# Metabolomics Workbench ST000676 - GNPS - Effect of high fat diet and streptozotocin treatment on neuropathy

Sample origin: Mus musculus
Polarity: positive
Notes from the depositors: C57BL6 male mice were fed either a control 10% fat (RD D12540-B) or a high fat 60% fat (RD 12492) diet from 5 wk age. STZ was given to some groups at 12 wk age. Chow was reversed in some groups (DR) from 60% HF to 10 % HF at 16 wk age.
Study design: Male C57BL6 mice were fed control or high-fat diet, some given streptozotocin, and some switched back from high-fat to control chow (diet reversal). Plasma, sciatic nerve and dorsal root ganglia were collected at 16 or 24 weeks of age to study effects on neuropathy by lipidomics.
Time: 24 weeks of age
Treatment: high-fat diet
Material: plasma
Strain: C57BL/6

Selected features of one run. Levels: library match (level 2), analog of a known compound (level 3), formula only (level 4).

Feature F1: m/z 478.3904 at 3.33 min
(478.3858, 100) C29H52NO4+ (precursor),(460.3766, 18) C29H50NO3+,(442.3694, 8) C29H48NO2+,(414.3707, 4) C28H48NO+,(176.0727, 2),(164.0681, 2),(140.0698, 3) C7H10NO2+,(88.1123, 32) C5H14N+
Call: The ion is C29H52NO4+. Class: Steroids and steroid derivatives. Estimated probability 0.99.

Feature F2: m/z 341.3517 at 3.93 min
(341.3533, 100) C21H45N2O+ (precursor),(301.1420, 2),(186.2191, 2),(156.1381, 1) C9H18NO+,(130.1586, 15) C8H20N+,(57.0716, 2)
Call: Ion C21H45N2O+, likely [M+H]+ of C21H44N2O; structure open. Class: Organic carbonic acids and derivatives. Estimated probability 0.96.
Chance of each structure for C21H44N2O [M+H]+: 46% 1,1-dibutyl-3-dodecylurea, CCCCCCCCCCCCNC(=O)N(CCCC)CCCC; 54% not listed

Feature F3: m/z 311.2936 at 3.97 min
(311.2935, 100) C20H39O2+ (precursor),(294.2262, 1),(294.2014, 3),(294.1877, 1),(294.1718, 2),(293.2840, 1) C20H37O+,(293.2483, 1),(293.2127, 1),(293.1641, 2),(280.1609, 1),(277.1895, 2),(276.1959, 3),(269.1931, 1),(251.1850, 1),(247.2316, 1),(239.2361, 16) C16H31O+,(237.2242, 1),(221.2232, 2),(221.1131, 3),(219.2116, 1),(170.0877, 1),(139.1097, 1),(137.1311, 1),(128.9498, 1),(123.1146, 3),(109.1003, 3) C8H13+,(97.1018, 1) C7H13+,(95.0853, 3) C7H11+,(85.1018, 3) C6H13+,(83.0861, 2) C6H11+,(81.0700, 2) C6H9+,(71.0876, 4),(69.0700, 1) C5H9+,(67.0549, 1) C5H7+,(57.0708, 4) C4H9+,(55.0568, 1)
Call: The ion is C20H39O2+. Class: Fatty Acyls. Estimated probability 0.94.
Chance of each structure for C20H40O3 [M+H-H2O]+: 8% 3-hydroxybutyl hexadecanoate, CCCCCCCCCCCCCCCC(=O)OCCC(C)O; 6% 2-hydroxybutyl hexadecanoate, CCCCCCCCCCCCCCCC(=O)OCC(O)CC; 86% not listed

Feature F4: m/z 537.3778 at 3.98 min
(537.3794, 100) C31H53O7+ (precursor),(520.3790, 3),(519.3694, 17) C31H51O6+,(477.3578, 48) C29H49O5+,(449.3247, 3) C27H45O5+,(448.3611, 2),(448.3386, 2),(417.3355, 28) C27H45O3+,(403.3048, 6) C22H43O6+,(399.3296, 2),(385.2942, 7) C22H41O5+,(379.2474, 2) C22H35O5+,(153.0550, 3) C8H9O3+,(151.0386, 5) C8H7O3+
Call: Tentative composition C31H53O7+. Estimated probability 0.62.

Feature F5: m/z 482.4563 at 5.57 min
(482.4574, 21) C30H60NO3+ (precursor),(465.4088, 8),(464.4459, 99) C30H58NO2+,(446.4351, 7),(434.4544, 4),(282.2843, 10),(264.2679, 100) C18H34N+,(252.2676, 7) C17H34N+
Call: Level 3: C30H59NO3 | [M+H]+ | Cer 18:1;O2/12:0 or isomer. Double-bond positions are not determined. Belongs to ceramide.

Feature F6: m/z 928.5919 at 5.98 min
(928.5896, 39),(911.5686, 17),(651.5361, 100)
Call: The ion is C49H87NO13P+. Class: Glycerophospholipids. Estimated probability 1.00.

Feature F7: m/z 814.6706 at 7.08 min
(812.0267, 20),(186.0773, 30),(185.0755, 55),(184.0727, 100) C5H15NO4P+,(124.9998, 7) C2H6O4P+
Call: Level 4: C47H93NO7P+.

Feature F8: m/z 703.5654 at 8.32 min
(703.5663, 100) C47H75O4+ (precursor),(685.5615, 2),(369.3508, 38) C27H45+,(335.2216, 12) C20H31O4+,(317.2099, 3) C20H29O3+,(184.0723, 2)
Call: The ion is C47H75O4+. Class: Steroids and steroid derivatives. Estimated probability 0.93.

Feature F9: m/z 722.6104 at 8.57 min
(722.6088, 37) C47H80NO4+ (precursor),(687.5734, 16) C47H75O3+,(369.3516, 100) C27H45+,(319.2274, 13) C20H31O3+,(301.2166, 7) C20H29O2+
Call: The ion is C47H80NO4+. Estimated probability 0.99.

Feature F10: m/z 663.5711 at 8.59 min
(663.5726, 100) C45H75O3+ (precursor),(645.5571, 3) C45H73O2+,(607.3934, 22),(551.3325, 14),(549.4749, 3),(495.2697, 16),(477.4489, 4),(439.2073, 5),(369.3523, 75) C27H45+,(295.2284, 15),(277.2151, 5) C18H29O2+
Call: Ion C45H75O3+, likely [M+H]+ of C45H74O3; structure open. Class: Steroids and steroid derivatives. Estimated probability 0.96.

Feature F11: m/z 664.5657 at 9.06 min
(664.5660, 24) C44H74NO3+ (precursor),(647.5403, 69) C44H71O3+,(646.6517, 59),(629.5369, 5),(628.6420, 5),(608.4012, 10),(552.3331, 7),(496.2709, 5),(369.3514, 100) C27H45+,(279.1953, 47) C17H27O3+,(264.2679, 18) C18H34N+
Call: Ion C44H74NO3+, likely [M+NH4]+ of C44H70O3; structure open. Class: Steroids and steroid derivatives. Estimated probability 0.95.
Chance of each structure for C44H70O3 [M+NH4]+: 21% CCCCCCCCCCOc1ccc(C(=O)OC2CCC3(C)C(=CCC4C3CCC3(C)C(C(C)CCCC(C)C)CCC43)C2)cc1; 7% CCCCCCCCCC(Oc1ccccc1)C(=O)OC1CCC2(C)C(=CCC3C2CCC2(C)C(C(C)CCCC(C)C)CCC32)C1; 4% CC(C)CCCC(C)CCOc1ccc(C(=O)OC2CCC3(C)C(=CCC4C3CCC3(C)C(C(C)CCCC(C)C)CCC43)C2)cc1; 4% CC(C)CCCC(C)C1CCC2C3CC=C4CC(OC(=O)CCCCCCCCCCOc5ccccc5)CCC4(C)C3CCC12C (in silico); 64% not listed

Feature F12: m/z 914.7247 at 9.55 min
(914.7316, 100) C59H96NO6+ (precursor),(897.7527, 33),(879.7454, 3),(832.5845, 1),(623.5040, 2) C41H67O4+,(621.4922, 2),(617.5135, 2) C39H69O5+,(615.4937, 16),(603.5353, 6) C39H71O4+,(597.4875, 2) C39H65O4+,(595.4719, 9) C39H63O4+,(593.4612, 2),(577.5190, 3) C37H69O4+,(569.4586, 3),(277.2152, 2) C18H29O2+
Call: [M+NH4]+ of TG 56:11, C59H92O6 (rule-based lipid annotation).

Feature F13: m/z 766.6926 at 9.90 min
(766.6890, 100) C47H92NO6+ (precursor),(764.2180, 1),(749.5101, 1),(748.7723, 1),(748.7449, 2),(708.6119, 1) C43H82NO6+,(708.5809, 1),(707.6015, 2),(707.5641, 1),(619.1887, 1),(605.5543, 3),(581.5389, 2),(577.5225, 10),(551.5038, 3) C35H67O4+,(549.4955, 6),(523.4713, 4) C33H63O4+,(521.4568, 8) C33H61O4+,(509.4702, 1),(507.4314, 1),(495.4453, 8),(493.4257, 17) C31H57O4+,(467.4090, 11) C29H55O4+,(465.3872, 3),(452.3533, 2),(369.3485, 2),(102.1275, 3)
Call: The ion is C47H92NO6+. Class: Glycerolipids. Estimated probability 1.00.

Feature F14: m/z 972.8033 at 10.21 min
(972.8003, 100) C63H106NO6+ (precursor),(969.6926, 2),(955.7753, 16) C63H103O6+,(937.7657, 1) C63H101O5+,(675.5345, 4) C45H71O4+,(673.5183, 9) C45H69O4+,(653.5502, 6) C43H73O4+,(651.5345, 21) C43H71O4+,(649.5189, 7) C43H69O4+,(647.5019, 3) C43H67O4+,(629.5506, 1) C41H73O4+,(627.5339, 21) C41H71O4+,(625.5190, 8) C41H69O4+,(623.5049, 5),(339.2896, 3) C21H39O3+,(337.2742, 1) C21H37O3+,(311.2364, 1) C22H31O+,(287.2364, 1) C20H31O+,(269.2260, 1) C20H29+,(203.1785, 1) C15H23+
Call: The ion is C63H106NO6+. Class: Glycerolipids. Estimated probability 0.99.

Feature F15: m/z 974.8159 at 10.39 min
(974.8174, 100) C63H108NO6+ (precursor),(971.7068, 1),(957.7935, 16) C63H105O6+,(939.7805, 1) C63H103O5+,(677.5507, 3) C45H73O4+,(675.5358, 9) C45H71O4+,(655.5657, 2) C43H75O4+,(653.5515, 22) C43H73O4+,(651.5361, 5) C43H71O4+,(649.5194, 3) C43H69O4+,(647.5057, 3) C43H67O4+,(629.5521, 18),(627.5366, 6),(625.5206, 9),(623.5036, 1) C41H67O4+,(601.5161, 1) C39H69O4+,(339.2899, 3) C21H39O3+,(311.2374, 1) C22H31O+,(287.2372, 2) C20H31O+,(269.2269, 1) C20H29+,(203.1793, 1) C15H23+
Call: The ion is C63H108NO6+. Estimated probability 0.99.

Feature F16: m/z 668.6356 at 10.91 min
(668.6340, 71) C45H82NO2+ (precursor),(651.6091, 47),(371.3671, 100) C27H47+,(370.3540, 16),(369.3509, 9) C27H45+,(281.2477, 15),(275.2715, 4) C20H35+,(263.2376, 14),(261.2570, 4) C19H33+,(245.2264, 13) C18H29+,(219.2114, 6) C16H27+,(205.1939, 6) C15H25+,(191.1801, 4) C14H23+,(163.1474, 5) C12H19+,(149.1312, 6),(135.1161, 5) C10H15+
Call: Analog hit: CE 18:2 | [M+NH4]+ | delta +2.0157 | +H2. (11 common, 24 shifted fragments) So [M+NH4]+ of C45H78O2. The link is tentative.
